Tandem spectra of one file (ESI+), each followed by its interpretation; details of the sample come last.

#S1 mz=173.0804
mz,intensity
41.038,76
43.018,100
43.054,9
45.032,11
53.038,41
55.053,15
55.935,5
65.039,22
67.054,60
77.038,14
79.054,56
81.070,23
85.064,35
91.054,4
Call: Likely formula C8H12O4 ([M+H]+, ion C8H13O4+). It comes off at 2.6 min.

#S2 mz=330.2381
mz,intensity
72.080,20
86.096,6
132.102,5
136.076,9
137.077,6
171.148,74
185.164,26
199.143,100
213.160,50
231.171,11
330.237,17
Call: Likely formula C16H31N3O4 ([M+H]+, ion C16H32N3O4+). It comes off at 2.6 min.
Ranked candidates for C16H31N3O4 [M+H]+: 0.25 Val-Val-Ile, CCC(C)C(NC(=O)C(NC(=O)C(N)C(C)C)C(C)C)C(=O)O; 0.16 Val-Val-Leu, CC(C)CC(NC(=O)C(NC(=O)C(N)C(C)C)C(C)C)C(=O)O; 0.59 something else

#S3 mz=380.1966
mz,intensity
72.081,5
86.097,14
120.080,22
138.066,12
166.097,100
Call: C22H26N3O3+ fits the precursor and fragments; [M+H]+ of C22H25N3O3. Structure not assigned. It comes off at 2.6 min.

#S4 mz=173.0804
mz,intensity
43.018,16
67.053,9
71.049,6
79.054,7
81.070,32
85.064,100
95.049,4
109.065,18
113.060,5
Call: Likely formula C8H12O4 ([M+H]+, ion C8H13O4+). It comes off at 2.6 min.

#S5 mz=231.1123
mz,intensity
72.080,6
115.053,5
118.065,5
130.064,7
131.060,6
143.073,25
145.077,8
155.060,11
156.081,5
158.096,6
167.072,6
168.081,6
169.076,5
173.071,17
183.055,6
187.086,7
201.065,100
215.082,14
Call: Likely formula C13H14N2O2 ([M+H]+, ion C13H15N2O2+). It comes off at 2.6 min.

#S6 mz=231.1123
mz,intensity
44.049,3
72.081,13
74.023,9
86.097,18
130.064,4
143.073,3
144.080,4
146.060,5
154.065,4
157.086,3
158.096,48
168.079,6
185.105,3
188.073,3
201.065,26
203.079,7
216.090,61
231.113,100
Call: Likely formula C13H14N2O2 ([M+H]+, ion C13H15N2O2+). It comes off at 2.6 min.

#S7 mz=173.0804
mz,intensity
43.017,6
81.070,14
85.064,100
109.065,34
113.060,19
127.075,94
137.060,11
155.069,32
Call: The ion is C8H13O4+. It comes off at 2.6 min.

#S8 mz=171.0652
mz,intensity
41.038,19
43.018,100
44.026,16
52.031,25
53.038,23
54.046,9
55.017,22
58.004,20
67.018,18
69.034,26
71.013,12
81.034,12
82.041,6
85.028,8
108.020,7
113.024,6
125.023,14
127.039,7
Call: Likely formula C8H10O4 ([M+H]+, ion C8H11O4+). It comes off at 2.6 min.
Ranked candidates for C8H10O4 [M+H]+: 0.23 2,3-dimethoxy-6-methylpyran-4-one, COc1oc(C)cc(=O)c1OC; 0.04 COc1c(CO)oc(C)cc1=O (in silico); 0.73 something else

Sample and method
Sample origin: Penicillium atrosanguineum
Mass spectrometer: 6545 Q-TOF LC/MS
Preparation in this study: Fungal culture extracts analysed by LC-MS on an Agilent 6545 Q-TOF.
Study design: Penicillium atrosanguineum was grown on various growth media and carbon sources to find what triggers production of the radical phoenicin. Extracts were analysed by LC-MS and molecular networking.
Dataset: Phoenicin switch: Penicillium atrosanguineum on various growth media
MassIVE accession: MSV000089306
